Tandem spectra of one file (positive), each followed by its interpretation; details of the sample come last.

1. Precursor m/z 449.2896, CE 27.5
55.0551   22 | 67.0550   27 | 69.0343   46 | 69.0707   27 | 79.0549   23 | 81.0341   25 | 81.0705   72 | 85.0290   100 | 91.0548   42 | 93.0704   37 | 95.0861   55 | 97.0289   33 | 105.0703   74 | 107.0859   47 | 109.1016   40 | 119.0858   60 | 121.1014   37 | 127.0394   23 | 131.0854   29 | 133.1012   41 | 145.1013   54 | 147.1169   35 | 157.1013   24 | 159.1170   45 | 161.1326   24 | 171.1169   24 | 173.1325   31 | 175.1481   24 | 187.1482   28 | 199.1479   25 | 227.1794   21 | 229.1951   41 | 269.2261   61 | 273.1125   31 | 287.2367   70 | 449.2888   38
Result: Ion formula C26H41O6+; adduct and structure open. Likely class: Prenol lipids.
Peak formulas, by exact mass: 55.0551 = C4H7+; 67.0550 = C5H7+; 69.0343 = C4H5O+; 69.0707 = C5H9+; 79.0549 = C6H7+; 81.0341 = C5H5O+; 81.0705 = C6H9+; 85.0290 = C4H5O2+; 91.0548 = C7H7+; 93.0704 = C7H9+; 95.0861 = C7H11+; 97.0289 = C5H5O2+; 105.0703 = C8H9+; 107.0859 = C8H11+; 109.1016 = C8H13+; 119.0858 = C9H11+; 121.1014 = C9H13+; 127.0394 = C6H7O3+; 131.0854 = C10H11+; 133.1012 = C10H13+; 145.1013 = C11H13+; 147.1169 = C11H15+; 157.1013 = C12H13+; 159.1170 = C12H15+; 161.1326 = C12H17+; 171.1169 = C13H15+; 173.1325 = C13H17+; 175.1481 = C13H19+; 187.1482 = C14H19+; 199.1479 = C15H19+; 227.1794 = C17H23+; 229.1951 = C17H25+; 269.2261 = C20H29+ loss of C6H12O6; 287.2367 = C20H31O+ loss of C6H10O5; 449.2888 = C26H41O6+ (precursor)

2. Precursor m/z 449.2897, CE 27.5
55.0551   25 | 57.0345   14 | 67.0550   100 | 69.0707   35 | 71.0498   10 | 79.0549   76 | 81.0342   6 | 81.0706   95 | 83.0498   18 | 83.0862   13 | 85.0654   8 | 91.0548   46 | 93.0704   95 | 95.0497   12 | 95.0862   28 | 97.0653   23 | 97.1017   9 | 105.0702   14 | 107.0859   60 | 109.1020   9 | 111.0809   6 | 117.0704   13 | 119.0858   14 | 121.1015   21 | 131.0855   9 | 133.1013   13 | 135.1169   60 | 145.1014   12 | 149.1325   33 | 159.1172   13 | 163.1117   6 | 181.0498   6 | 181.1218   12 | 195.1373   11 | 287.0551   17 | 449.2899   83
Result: Ion formula C26H41O6+; adduct and structure open.
Peak formulas, by exact mass: 55.0551 = C4H7+; 57.0345 = C3H5O+; 67.0550 = C5H7+; 69.0707 = C5H9+; 71.0498 = C4H7O+; 79.0549 = C6H7+; 81.0342 = C5H5O+; 81.0706 = C6H9+; 83.0498 = C5H7O+; 83.0862 = C6H11+; 85.0654 = C5H9O+; 91.0548 = C7H7+; 93.0704 = C7H9+; 95.0497 = C6H7O+; 95.0862 = C7H11+; 97.0653 = C6H9O+; 97.1017 = C7H13+; 105.0702 = C8H9+; 107.0859 = C8H11+; 109.1020 = C8H13+; 111.0809 = C7H11O+; 117.0704 = C9H9+; 119.0858 = C9H11+; 121.1015 = C9H13+; 131.0855 = C10H11+; 133.1013 = C10H13+; 135.1169 = C10H15+; 145.1014 = C11H13+; 149.1325 = C11H17+; 159.1172 = C12H15+; 163.1117 = C11H15O+; 181.0498 = C9H9O4+; 181.1218 = C11H17O2+; 195.1373 = C12H19O2+; 449.2899 = C26H41O6+ (precursor)

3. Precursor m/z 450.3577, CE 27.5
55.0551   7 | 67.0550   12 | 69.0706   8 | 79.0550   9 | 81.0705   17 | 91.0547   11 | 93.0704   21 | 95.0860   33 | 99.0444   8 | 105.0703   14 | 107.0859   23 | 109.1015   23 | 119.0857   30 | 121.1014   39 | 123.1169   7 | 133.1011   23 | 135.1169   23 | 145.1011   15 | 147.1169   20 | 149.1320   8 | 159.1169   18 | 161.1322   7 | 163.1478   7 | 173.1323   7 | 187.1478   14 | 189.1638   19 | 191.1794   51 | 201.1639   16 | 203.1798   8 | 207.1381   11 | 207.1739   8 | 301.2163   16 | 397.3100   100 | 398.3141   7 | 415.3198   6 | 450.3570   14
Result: Ion formula C27H48NO4+; adduct and structure open. Likely class: Steroids and steroid derivatives.
Peak formulas, by exact mass: 55.0551 = C4H7+; 67.0550 = C5H7+; 69.0706 = C5H9+; 79.0550 = C6H7+; 81.0705 = C6H9+; 91.0547 = C7H7+; 93.0704 = C7H9+; 95.0860 = C7H11+; 99.0444 = C5H7O2+; 105.0703 = C8H9+; 107.0859 = C8H11+; 109.1015 = C8H13+; 119.0857 = C9H11+; 121.1014 = C9H13+; 123.1169 = C9H15+; 133.1011 = C10H13+; 135.1169 = C10H15+; 145.1011 = C11H13+; 147.1169 = C11H15+; 149.1320 = C11H17+; 159.1169 = C12H15+; 161.1322 = C12H17+; 163.1478 = C12H19+; 173.1323 = C13H17+; 187.1478 = C14H19+; 189.1638 = C14H21+; 191.1794 = C14H23+; 201.1639 = C15H21+; 203.1798 = C15H23+; 207.1381 = C13H19O2+; 207.1739 = C14H23O+; 397.3100 = C27H41O2+ loss of 2 H2O + NH3; 450.3570 = C27H48NO4+ (precursor)

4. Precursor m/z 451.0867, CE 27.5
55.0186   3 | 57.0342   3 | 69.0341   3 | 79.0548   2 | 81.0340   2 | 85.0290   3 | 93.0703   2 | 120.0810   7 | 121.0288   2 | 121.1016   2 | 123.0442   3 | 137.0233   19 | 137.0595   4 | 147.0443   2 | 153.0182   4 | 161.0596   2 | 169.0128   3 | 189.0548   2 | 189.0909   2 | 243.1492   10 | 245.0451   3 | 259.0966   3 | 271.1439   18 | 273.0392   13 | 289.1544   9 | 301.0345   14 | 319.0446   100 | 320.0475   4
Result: Ion C20H19O12+, likely [M+H]+ of C20H18O12; structure open. Likely class: Flavonoids.
Peak formulas, by exact mass: 137.0233 = C7H5O3+; 137.0595 = C8H9O2+; 273.0392 = C14H9O6+ loss of C6H10O6; 301.0345 = C15H9O7+ loss of C5H10O5; 319.0446 = C15H11O8+ loss of C5H8O4

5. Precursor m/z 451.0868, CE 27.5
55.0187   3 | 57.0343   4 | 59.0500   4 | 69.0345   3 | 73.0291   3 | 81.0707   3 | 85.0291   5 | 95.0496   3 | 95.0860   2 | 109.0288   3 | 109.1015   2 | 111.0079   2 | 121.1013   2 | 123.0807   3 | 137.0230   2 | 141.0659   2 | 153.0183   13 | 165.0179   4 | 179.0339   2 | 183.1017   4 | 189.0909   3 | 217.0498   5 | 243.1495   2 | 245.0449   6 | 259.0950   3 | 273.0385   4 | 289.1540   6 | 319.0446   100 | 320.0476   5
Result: C20H18O12, [M+H]+: Myricetin-3-O-xyloside or an isomer (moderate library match). O=c1c(OC2OCC(O)C(O)C2O)c(-c2cc(O)c(O)c(O)c2)oc2cc(O)cc(O)c12. Class: Phenylpropanoids and polyketides / Flavonoids. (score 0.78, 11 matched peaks).
Peak formulas, by exact mass: 73.0291 = C3H5O2+; 111.0079 = C5H3O3+; 137.0230 = C7H5O3+; 153.0183 = C7H5O4+; 165.0179 = C8H5O4+; 179.0339 = C9H7O4+; 217.0498 = C12H9O4+; 245.0449 = C13H9O5+; 319.0446 = C15H11O8+ loss of C5H8O4

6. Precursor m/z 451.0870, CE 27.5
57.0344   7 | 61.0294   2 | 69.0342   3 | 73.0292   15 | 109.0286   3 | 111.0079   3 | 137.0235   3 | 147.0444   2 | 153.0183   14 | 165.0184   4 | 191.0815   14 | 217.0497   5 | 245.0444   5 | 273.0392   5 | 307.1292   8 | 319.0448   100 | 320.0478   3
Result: Tentative: Myricetin-3-O-xyloside (C20H18O12, [M+H]+), c1(O)cc(-c2oc3cc(O)cc(O)c3c(=O)c2OC2OCC(O)C(O)C2O)cc(O)c1O, or a close isomer. Belongs to Phenylpropanoids and polyketides > Flavonoids. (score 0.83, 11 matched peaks).
Peak formulas, by exact mass: 73.0292 = C3H5O2+; 111.0079 = C5H3O3+; 137.0235 = C7H5O3+; 153.0183 = C7H5O4+; 165.0184 = C8H5O4+; 217.0497 = C12H9O4+; 245.0444 = C13H9O5+; 273.0392 = C14H9O6+ loss of C6H10O6; 319.0448 = C15H11O8+ loss of C5H8O4

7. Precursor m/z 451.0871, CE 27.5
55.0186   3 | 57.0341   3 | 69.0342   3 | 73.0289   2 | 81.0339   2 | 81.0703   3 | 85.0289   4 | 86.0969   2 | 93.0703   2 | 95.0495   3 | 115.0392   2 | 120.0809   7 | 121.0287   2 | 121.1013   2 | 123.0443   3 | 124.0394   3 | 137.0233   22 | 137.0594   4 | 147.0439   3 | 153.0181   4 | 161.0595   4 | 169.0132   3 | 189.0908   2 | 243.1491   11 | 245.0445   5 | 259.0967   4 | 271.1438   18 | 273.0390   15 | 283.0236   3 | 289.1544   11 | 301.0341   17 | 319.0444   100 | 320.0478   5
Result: Ion C20H19O12+, likely [M+H]+ of C20H18O12; structure open. Likely class: Flavonoids.
Peak formulas, by exact mass: 85.0289 = C4H5O2+; 137.0233 = C7H5O3+; 137.0594 = C8H9O2+; 153.0181 = C7H5O4+; 245.0445 = C13H9O5+; 259.0967 = C15H15O4+ loss of C5H4O8; 273.0390 = C14H9O6+ loss of C6H10O6; 301.0341 = C15H9O7+ loss of C5H10O5; 319.0444 = C15H11O8+ loss of C5H8O4

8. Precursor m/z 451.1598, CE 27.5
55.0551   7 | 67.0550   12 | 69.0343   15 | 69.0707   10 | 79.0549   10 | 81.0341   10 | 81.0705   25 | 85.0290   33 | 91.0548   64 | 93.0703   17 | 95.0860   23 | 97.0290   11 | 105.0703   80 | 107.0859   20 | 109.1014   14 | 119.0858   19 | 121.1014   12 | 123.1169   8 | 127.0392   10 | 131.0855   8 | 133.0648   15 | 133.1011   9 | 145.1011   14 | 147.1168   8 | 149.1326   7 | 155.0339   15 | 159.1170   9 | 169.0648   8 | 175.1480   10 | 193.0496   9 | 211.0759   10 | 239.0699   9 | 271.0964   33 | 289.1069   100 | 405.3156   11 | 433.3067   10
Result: Ion C22H27O10+, likely [M+H]+ of C22H26O10; structure open.
Peak formulas, by exact mass: 55.0551 = C4H7+; 67.0550 = C5H7+; 69.0343 = C4H5O+; 69.0707 = C5H9+; 79.0549 = C6H7+; 81.0341 = C5H5O+; 81.0705 = C6H9+; 85.0290 = C4H5O2+; 91.0548 = C7H7+; 93.0703 = C7H9+; 95.0860 = C7H11+; 97.0290 = C5H5O2+; 105.0703 = C8H9+; 107.0859 = C8H11+; 109.1014 = C8H13+; 119.0858 = C9H11+; 121.1014 = C9H13+; 123.1169 = C9H15+; 127.0392 = C6H7O3+; 131.0855 = C10H11+; 133.0648 = C9H9O+; 133.1011 = C10H13+; 145.1011 = C11H13+; 147.1168 = C11H15+; 149.1326 = C11H17+; 155.0339 = C7H7O4+; 159.1170 = C12H15+; 169.0648 = C12H9O+; 175.1480 = C13H19+; 193.0496 = C10H9O4+; 211.0759 = C14H11O2+; 239.0699 = C15H11O3+; 271.0964 = C16H15O4+ loss of C6H12O6; 289.1069 = C16H17O5+ loss of C6H10O5

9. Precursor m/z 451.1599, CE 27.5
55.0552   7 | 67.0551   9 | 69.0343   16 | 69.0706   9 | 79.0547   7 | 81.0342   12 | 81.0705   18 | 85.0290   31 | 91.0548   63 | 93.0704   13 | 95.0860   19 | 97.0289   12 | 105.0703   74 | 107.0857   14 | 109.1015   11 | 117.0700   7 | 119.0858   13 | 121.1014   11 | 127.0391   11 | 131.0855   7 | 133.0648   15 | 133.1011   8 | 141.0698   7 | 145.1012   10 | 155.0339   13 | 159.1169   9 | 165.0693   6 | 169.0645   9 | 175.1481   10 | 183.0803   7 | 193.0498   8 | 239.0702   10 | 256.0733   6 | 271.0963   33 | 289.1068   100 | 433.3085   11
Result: Ion C22H27O10+, likely [M+H]+ of C22H26O10; structure open.
Peak formulas, by exact mass: 55.0552 = C4H7+; 67.0551 = C5H7+; 69.0343 = C4H5O+; 69.0706 = C5H9+; 79.0547 = C6H7+; 81.0342 = C5H5O+; 81.0705 = C6H9+; 85.0290 = C4H5O2+; 91.0548 = C7H7+; 93.0704 = C7H9+; 95.0860 = C7H11+; 97.0289 = C5H5O2+; 105.0703 = C8H9+; 107.0857 = C8H11+; 109.1015 = C8H13+; 117.0700 = C9H9+; 119.0858 = C9H11+; 121.1014 = C9H13+; 127.0391 = C6H7O3+; 131.0855 = C10H11+; 133.0648 = C9H9O+; 133.1011 = C10H13+; 141.0698 = C11H9+; 145.1012 = C11H13+; 155.0339 = C7H7O4+; 159.1169 = C12H15+; 165.0693 = C13H9+; 169.0645 = C12H9O+; 175.1481 = C13H19+; 183.0803 = C13H11O+; 193.0498 = C10H9O4+; 239.0702 = C15H11O3+; 271.0963 = C16H15O4+ loss of C6H12O6; 289.1068 = C16H17O5+ loss of C6H10O5

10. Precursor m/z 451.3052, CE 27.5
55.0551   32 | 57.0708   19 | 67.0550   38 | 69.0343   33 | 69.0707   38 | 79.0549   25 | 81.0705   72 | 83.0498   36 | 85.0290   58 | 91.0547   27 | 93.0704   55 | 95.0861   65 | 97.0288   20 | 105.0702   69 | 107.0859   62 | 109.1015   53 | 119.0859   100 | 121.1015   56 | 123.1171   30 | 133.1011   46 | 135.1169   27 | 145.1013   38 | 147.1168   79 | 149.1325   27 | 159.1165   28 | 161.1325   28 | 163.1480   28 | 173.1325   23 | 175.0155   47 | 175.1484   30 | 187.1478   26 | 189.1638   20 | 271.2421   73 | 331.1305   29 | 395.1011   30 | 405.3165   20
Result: Ion formula C26H43O6+; adduct and structure open. Likely class: Prenol lipids.
Peak formulas, by exact mass: 55.0551 = C4H7+; 57.0708 = C4H9+; 67.0550 = C5H7+; 69.0343 = C4H5O+; 69.0707 = C5H9+; 79.0549 = C6H7+; 81.0705 = C6H9+; 83.0498 = C5H7O+; 85.0290 = C4H5O2+; 91.0547 = C7H7+; 93.0704 = C7H9+; 95.0861 = C7H11+; 97.0288 = C5H5O2+; 105.0702 = C8H9+; 107.0859 = C8H11+; 109.1015 = C8H13+; 119.0859 = C9H11+; 121.1015 = C9H13+; 123.1171 = C9H15+; 133.1011 = C10H13+; 135.1169 = C10H15+; 145.1013 = C11H13+; 147.1168 = C11H15+; 149.1325 = C11H17+; 159.1165 = C12H15+; 161.1325 = C12H17+; 163.1480 = C12H19+; 173.1325 = C13H17+; 175.1484 = C13H19+; 187.1478 = C14H19+; 189.1638 = C14H21+; 271.2421 = C20H31+ loss of C6H12O6

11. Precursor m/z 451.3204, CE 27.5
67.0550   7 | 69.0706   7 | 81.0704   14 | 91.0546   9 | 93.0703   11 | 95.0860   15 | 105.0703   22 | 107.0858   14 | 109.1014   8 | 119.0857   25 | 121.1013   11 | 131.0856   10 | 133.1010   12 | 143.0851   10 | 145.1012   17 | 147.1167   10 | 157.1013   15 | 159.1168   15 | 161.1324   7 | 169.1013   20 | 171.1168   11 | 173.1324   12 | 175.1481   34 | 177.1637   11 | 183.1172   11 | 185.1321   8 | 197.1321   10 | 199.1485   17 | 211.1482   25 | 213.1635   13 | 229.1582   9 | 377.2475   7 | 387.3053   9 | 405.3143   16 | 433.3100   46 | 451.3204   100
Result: Ion formula C30H43O3+; adduct and structure open.
Peak formulas, by exact mass: 67.0550 = C5H7+; 69.0706 = C5H9+; 81.0704 = C6H9+; 91.0546 = C7H7+; 93.0703 = C7H9+; 95.0860 = C7H11+; 105.0703 = C8H9+; 107.0858 = C8H11+; 109.1014 = C8H13+; 119.0857 = C9H11+; 121.1013 = C9H13+; 131.0856 = C10H11+; 133.1010 = C10H13+; 143.0851 = C11H11+; 145.1012 = C11H13+; 147.1167 = C11H15+; 157.1013 = C12H13+; 159.1168 = C12H15+; 161.1324 = C12H17+; 169.1013 = C13H13+; 171.1168 = C13H15+; 173.1324 = C13H17+; 175.1481 = C13H19+; 177.1637 = C13H21+; 183.1172 = C14H15+; 185.1321 = C14H17+; 197.1321 = C15H17+; 199.1485 = C15H19+; 211.1482 = C16H19+; 213.1635 = C16H21+; 229.1582 = C16H21O+; 377.2475 = C26H33O2+ loss of C4H10O; 387.3053 = C29H39+ loss of CH2O2 + H2O; 433.3100 = C30H41O2+ loss of H2O; 451.3204 = C30H43O3+ (precursor)

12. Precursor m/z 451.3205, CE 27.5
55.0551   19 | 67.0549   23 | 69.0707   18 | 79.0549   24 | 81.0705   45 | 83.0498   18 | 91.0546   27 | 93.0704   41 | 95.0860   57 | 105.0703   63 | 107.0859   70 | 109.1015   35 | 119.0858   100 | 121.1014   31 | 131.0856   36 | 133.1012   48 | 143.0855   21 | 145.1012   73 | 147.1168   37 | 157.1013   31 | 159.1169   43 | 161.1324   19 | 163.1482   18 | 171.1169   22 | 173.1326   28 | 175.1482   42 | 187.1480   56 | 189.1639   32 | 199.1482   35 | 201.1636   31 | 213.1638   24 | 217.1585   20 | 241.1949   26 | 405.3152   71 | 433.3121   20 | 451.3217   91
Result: Ion formula C30H43O3+; adduct and structure open.
Peak formulas, by exact mass: 55.0551 = C4H7+; 67.0549 = C5H7+; 69.0707 = C5H9+; 79.0549 = C6H7+; 81.0705 = C6H9+; 83.0498 = C5H7O+; 91.0546 = C7H7+; 93.0704 = C7H9+; 95.0860 = C7H11+; 105.0703 = C8H9+; 107.0859 = C8H11+; 109.1015 = C8H13+; 119.0858 = C9H11+; 121.1014 = C9H13+; 131.0856 = C10H11+; 133.1012 = C10H13+; 143.0855 = C11H11+; 145.1012 = C11H13+; 147.1168 = C11H15+; 157.1013 = C12H13+; 159.1169 = C12H15+; 161.1324 = C12H17+; 163.1482 = C12H19+; 171.1169 = C13H15+; 173.1326 = C13H17+; 175.1482 = C13H19+; 187.1480 = C14H19+; 189.1639 = C14H21+; 199.1482 = C15H19+; 201.1636 = C15H21+; 213.1638 = C16H21+; 217.1585 = C15H21O+; 241.1949 = C18H25+; 405.3152 = C29H41O+ loss of CH2O2; 451.3217 = C30H43O3+ (precursor)

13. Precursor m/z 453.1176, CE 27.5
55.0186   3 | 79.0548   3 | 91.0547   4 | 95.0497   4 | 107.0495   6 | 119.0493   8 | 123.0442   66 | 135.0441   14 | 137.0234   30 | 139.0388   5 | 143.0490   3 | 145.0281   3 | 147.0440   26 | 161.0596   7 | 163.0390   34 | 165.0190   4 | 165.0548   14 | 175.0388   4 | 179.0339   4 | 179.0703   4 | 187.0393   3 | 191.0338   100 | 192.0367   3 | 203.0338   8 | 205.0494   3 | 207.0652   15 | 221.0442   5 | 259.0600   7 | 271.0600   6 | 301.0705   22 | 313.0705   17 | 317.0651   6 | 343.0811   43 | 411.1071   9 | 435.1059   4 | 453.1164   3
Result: Ion formula C24H21O9+; adduct and structure open. Likely class: Flavonoids.
Peak formulas, by exact mass: 107.0495 = C7H7O+; 119.0493 = C8H7O+; 123.0442 = C7H7O2+; 135.0441 = C8H7O2+; 137.0234 = C7H5O3+; 139.0388 = C7H7O3+; 147.0440 = C9H7O2+; 161.0596 = C10H9O2+; 163.0390 = C9H7O3+; 165.0548 = C9H9O3+; 191.0338 = C10H7O4+; 203.0338 = C11H7O4+; 207.0652 = C11H11O4+; 221.0442 = C11H9O5+; 259.0600 = C14H11O5+ loss of C10H10O4; 271.0600 = C15H11O5+ loss of C9H10O4; 301.0705 = C16H13O6+ loss of C8H8O3; 313.0705 = C17H13O6+ loss of C7H8O3; 317.0651 = C16H13O7+ loss of C8H8O2; 343.0811 = C18H15O7+ loss of C6H6O2; 411.1071 = C22H19O8+ loss of C2H2O; 453.1164 = C24H21O9+ (precursor)

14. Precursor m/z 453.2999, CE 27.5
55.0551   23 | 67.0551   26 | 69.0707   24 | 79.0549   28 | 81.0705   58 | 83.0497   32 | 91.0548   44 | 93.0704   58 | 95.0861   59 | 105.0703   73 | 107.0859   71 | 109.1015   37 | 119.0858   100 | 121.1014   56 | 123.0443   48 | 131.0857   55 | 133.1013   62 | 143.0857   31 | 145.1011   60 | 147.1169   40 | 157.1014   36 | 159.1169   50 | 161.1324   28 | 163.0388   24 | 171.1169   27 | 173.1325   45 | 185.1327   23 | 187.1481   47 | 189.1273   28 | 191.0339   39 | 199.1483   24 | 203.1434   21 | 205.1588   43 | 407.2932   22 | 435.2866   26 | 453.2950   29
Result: Ion formula C29H41O4+; adduct and structure open.
Peak formulas, by exact mass: 55.0551 = C4H7+; 67.0551 = C5H7+; 69.0707 = C5H9+; 79.0549 = C6H7+; 81.0705 = C6H9+; 83.0497 = C5H7O+; 91.0548 = C7H7+; 93.0704 = C7H9+; 95.0861 = C7H11+; 105.0703 = C8H9+; 107.0859 = C8H11+; 109.1015 = C8H13+; 119.0858 = C9H11+; 121.1014 = C9H13+; 123.0443 = C7H7O2+; 131.0857 = C10H11+; 133.1013 = C10H13+; 143.0857 = C11H11+; 145.1011 = C11H13+; 147.1169 = C11H15+; 157.1014 = C12H13+; 159.1169 = C12H15+; 161.1324 = C12H17+; 163.0388 = C9H7O3+; 171.1169 = C13H15+; 173.1325 = C13H17+; 185.1327 = C14H17+; 187.1481 = C14H19+; 189.1273 = C13H17O+; 191.0339 = C10H7O4+; 199.1483 = C15H19+; 203.1434 = C14H19O+; 205.1588 = C14H21O+; 453.2950 = C29H41O4+ (precursor)

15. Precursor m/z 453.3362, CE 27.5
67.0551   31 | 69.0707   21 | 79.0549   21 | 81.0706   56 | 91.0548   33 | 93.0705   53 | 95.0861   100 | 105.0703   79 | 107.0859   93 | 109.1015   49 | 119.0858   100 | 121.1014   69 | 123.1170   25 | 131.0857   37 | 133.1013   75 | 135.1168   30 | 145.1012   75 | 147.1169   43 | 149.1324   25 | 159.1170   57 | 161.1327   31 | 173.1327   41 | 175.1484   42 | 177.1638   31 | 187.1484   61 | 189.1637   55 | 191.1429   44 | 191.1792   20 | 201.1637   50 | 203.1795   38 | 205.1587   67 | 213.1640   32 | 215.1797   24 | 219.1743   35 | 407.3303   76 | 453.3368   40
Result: Ion formula C30H45O3+; adduct and structure open. Likely class: Prenol lipids.
Peak formulas, by exact mass: 67.0551 = C5H7+; 69.0707 = C5H9+; 79.0549 = C6H7+; 81.0706 = C6H9+; 91.0548 = C7H7+; 93.0705 = C7H9+; 95.0861 = C7H11+; 105.0703 = C8H9+; 107.0859 = C8H11+; 109.1015 = C8H13+; 119.0858 = C9H11+; 121.1014 = C9H13+; 123.1170 = C9H15+; 131.0857 = C10H11+; 133.1013 = C10H13+; 135.1168 = C10H15+; 145.1012 = C11H13+; 147.1169 = C11H15+; 149.1324 = C11H17+; 159.1170 = C12H15+; 161.1327 = C12H17+; 173.1327 = C13H17+; 175.1484 = C13H19+; 177.1638 = C13H21+; 187.1484 = C14H19+; 189.1637 = C14H21+; 191.1429 = C13H19O+; 191.1792 = C14H23+; 201.1637 = C15H21+; 203.1795 = C15H23+; 205.1587 = C14H21O+; 213.1640 = C16H21+; 215.1797 = C16H23+; 219.1743 = C15H23O+; 407.3303 = C29H43O+ loss of CH2O2; 453.3368 = C30H45O3+ (precursor)

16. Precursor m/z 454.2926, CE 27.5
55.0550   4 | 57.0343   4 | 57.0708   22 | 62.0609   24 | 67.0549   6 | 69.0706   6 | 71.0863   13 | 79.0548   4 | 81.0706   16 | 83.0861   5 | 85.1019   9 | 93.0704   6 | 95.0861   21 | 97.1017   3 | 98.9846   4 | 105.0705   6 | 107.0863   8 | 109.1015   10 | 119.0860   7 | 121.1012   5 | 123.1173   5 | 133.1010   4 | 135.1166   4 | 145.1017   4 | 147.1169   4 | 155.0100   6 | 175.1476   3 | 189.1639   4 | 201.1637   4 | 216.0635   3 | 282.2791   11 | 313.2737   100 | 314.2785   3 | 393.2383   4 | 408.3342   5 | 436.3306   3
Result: LPE 16:0, C21H44NO7P, [M+H]+; lysophosphatidylethanolamine by its class-specific fragments.
Peak formulas, by exact mass: 57.0343 = C3H5O+; 57.0708 = C4H9+; 62.0609 = C2H8NO+; 67.0549 = C5H7+; 69.0706 = C5H9+; 71.0863 = C5H11+; 81.0706 = C6H9+; 83.0861 = C6H11+; 85.1019 = C6H13+; 93.0704 = C7H9+; 95.0861 = C7H11+; 105.0705 = C8H9+; 107.0863 = C8H11+; 109.1015 = C8H13+; 119.0860 = C9H11+; 121.1012 = C9H13+; 123.1173 = C9H15+; 133.1010 = C10H13+; 145.1017 = C11H13+; 155.0100 = C3H8O5P+; 201.1637 = C15H21+; 282.2791 = C18H36NO+ loss of C3H9O6P; 313.2737 = C19H37O3+ loss of C2H8NO4P

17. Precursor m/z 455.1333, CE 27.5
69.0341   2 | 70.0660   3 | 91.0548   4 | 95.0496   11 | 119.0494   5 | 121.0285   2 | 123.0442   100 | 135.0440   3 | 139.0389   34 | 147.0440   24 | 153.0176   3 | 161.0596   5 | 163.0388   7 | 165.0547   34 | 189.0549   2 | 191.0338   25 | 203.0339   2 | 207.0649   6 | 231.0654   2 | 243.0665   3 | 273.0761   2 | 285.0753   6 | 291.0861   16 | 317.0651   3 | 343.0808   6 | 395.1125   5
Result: Ion formula C24H23O9+; adduct and structure open.
Peak formulas, by exact mass: 95.0496 = C6H7O+; 119.0494 = C8H7O+; 123.0442 = C7H7O2+; 139.0389 = C7H7O3+; 147.0440 = C9H7O2+; 161.0596 = C10H9O2+; 163.0388 = C9H7O3+; 165.0547 = C9H9O3+; 191.0338 = C10H7O4+; 207.0649 = C11H11O4+; 285.0753 = C16H13O5+ loss of C8H10O4; 291.0861 = C15H15O6+ loss of C9H8O3; 343.0808 = C18H15O7+ loss of C6H8O2; 395.1125 = C22H19O7+ loss of C2H4O2

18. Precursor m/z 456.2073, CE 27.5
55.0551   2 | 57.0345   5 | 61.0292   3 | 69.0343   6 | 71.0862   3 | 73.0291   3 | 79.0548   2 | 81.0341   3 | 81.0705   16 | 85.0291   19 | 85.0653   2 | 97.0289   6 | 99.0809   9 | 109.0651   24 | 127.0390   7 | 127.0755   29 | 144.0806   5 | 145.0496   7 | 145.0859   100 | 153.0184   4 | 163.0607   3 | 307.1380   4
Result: Ion C18H34NO12+, likely [M+NH4]+ of C18H30O12; structure open.
Peak formulas, by exact mass: 57.0345 = C3H5O+; 69.0343 = C4H5O+; 81.0705 = C6H9+; 85.0291 = C4H5O2+; 97.0289 = C5H5O2+; 99.0809 = C6H11O+; 109.0651 = C7H9O+; 127.0390 = C6H7O3+; 127.0755 = C7H11O2+; 145.0496 = C6H9O4+; 145.0859 = C7H13O3+

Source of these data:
Source given for the study: Carya illinoinensis
Instrument: Q Exactive
Data set: Reference metabolome of Carya illinoinensis, several tissues, redundant spectra removed
